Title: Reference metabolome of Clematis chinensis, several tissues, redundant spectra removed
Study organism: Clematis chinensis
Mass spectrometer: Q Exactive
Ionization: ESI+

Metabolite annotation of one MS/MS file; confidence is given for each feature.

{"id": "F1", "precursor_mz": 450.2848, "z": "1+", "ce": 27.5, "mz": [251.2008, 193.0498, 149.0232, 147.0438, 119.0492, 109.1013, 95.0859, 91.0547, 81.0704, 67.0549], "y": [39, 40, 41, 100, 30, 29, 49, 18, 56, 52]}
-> Likely formula C25H36O6 ([M+NH4]+, ion C25H40NO6+). Confidence 0.96.
Peak formulas, by exact mass: 67.0549: C5H7+; 81.0704: C6H9+; 91.0547: C7H7+; 95.0859: C7H11+; 109.1013: C8H13+; 119.0492: C8H7O+; 147.0438: C9H7O2+; 149.0232: C8H5O3+; 193.0498: C10H9O4+; 251.2008: C16H27O2+ loss of C9H13NO4

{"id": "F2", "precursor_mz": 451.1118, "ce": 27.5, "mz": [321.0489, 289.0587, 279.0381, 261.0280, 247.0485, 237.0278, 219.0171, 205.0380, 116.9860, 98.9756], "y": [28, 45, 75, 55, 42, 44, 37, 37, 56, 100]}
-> Not annotated.

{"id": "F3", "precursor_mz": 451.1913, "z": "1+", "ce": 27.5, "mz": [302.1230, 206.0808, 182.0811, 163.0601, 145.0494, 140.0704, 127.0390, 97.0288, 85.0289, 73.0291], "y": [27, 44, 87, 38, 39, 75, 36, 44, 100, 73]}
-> Likely formula C18H27NO11 ([M+NH4]+, ion C18H31N2O11+). Confidence 0.95.
Peak formulas, by exact mass: 73.0291: C3H5O2+; 85.0289: C4H5O2+; 97.0288: C5H5O2+; 127.0390: C6H7O3+; 140.0704: C7H10NO2+; 145.0494: C6H9O4+; 163.0601: C6H11O5+; 182.0811: C9H12NO3+; 206.0808: C11H12NO3+; 302.1230: C13H20NO7+ loss of C5H11NO4

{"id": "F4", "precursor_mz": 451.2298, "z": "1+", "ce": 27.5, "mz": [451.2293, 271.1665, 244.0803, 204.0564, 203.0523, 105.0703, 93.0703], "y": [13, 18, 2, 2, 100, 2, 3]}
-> Likely formula C22H36O8 ([M+Na]+, ion C22H36NaO8+). Confidence 0.96.
Peak formulas, by exact mass: 203.0523: C6H12NaO6+; 271.1665: C16H24NaO2+ loss of C6H12O6; 451.2293: precursor

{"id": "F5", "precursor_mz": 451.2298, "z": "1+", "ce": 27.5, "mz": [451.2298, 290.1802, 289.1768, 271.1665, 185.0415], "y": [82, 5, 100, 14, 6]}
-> Likely formula C22H36O8 ([M+Na]+, ion C22H36NaO8+). Confidence 0.99.
Peak formulas, by exact mass: 185.0415: C6H10NaO5+; 271.1665: C16H24NaO2+ loss of C6H12O6; 289.1768: C16H26NaO3+ loss of C6H10O5; 451.2298: precursor

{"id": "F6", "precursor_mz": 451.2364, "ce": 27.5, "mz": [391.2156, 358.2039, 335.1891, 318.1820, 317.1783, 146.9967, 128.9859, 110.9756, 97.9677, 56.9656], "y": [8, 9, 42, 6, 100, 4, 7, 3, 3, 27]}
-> No annotation.

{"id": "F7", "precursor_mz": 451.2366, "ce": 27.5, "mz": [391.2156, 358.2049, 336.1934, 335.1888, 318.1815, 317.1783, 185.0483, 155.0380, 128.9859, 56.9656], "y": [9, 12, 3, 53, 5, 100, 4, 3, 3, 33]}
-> Not annotated.

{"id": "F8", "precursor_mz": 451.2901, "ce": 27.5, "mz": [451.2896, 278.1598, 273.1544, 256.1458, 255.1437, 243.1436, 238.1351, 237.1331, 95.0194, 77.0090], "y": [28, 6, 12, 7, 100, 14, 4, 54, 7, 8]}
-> Unassigned.

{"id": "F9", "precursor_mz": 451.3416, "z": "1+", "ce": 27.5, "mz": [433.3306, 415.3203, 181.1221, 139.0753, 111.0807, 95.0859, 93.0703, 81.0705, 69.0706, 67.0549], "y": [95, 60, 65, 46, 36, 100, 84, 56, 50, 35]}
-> The ion is C27H47O5+. Confidence 0.98.
Peak formulas, by exact mass: 67.0549: C5H7+; 69.0706: C5H9+; 81.0705: C6H9+; 93.0703: C7H9+; 95.0859: C7H11+; 111.0807: C7H11O+; 139.0753: C8H11O2+; 181.1221: C11H17O2+; 415.3203: C27H43O3+ loss of 2 H2O; 433.3306: C27H45O4+ loss of H2O

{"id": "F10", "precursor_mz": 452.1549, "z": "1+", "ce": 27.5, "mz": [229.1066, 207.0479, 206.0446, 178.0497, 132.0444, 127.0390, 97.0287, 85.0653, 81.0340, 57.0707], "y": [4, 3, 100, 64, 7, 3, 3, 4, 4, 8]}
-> The ion is C21H26NO10+. Class: Organooxygen compounds. Confidence 0.97.
Peak formulas, by exact mass: 57.0707: C4H9+; 81.0340: C5H5O+; 85.0653: C5H9O+; 132.0444: C8H6NO+; 178.0497: C9H8NO3+; 206.0446: C10H8NO4+

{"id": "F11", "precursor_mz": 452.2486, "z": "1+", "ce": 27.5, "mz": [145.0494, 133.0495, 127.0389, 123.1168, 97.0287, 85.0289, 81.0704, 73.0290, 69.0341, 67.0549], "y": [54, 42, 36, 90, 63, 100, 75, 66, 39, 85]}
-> The ion is C20H38NO10+. Confidence 1.00.
Peak formulas, by exact mass: 67.0549: C5H7+; 69.0341: C4H5O+; 73.0290: C3H5O2+; 81.0704: C6H9+; 85.0289: C4H5O2+; 97.0287: C5H5O2+; 123.1168: C9H15+; 127.0389: C6H7O3+; 133.0495: C5H9O4+; 145.0494: C6H9O4+

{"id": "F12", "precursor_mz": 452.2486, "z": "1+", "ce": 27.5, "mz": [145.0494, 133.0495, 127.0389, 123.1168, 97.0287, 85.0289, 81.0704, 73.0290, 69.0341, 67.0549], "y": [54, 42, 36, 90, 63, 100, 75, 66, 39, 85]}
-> The ion is C20H38NO10+. Confidence 1.00.
Peak formulas, by exact mass: 67.0549: C5H7+; 69.0341: C4H5O+; 73.0290: C3H5O2+; 81.0704: C6H9+; 85.0289: C4H5O2+; 97.0287: C5H5O2+; 123.1168: C9H15+; 127.0389: C6H7O3+; 133.0495: C5H9O4+; 145.0494: C6H9O4+
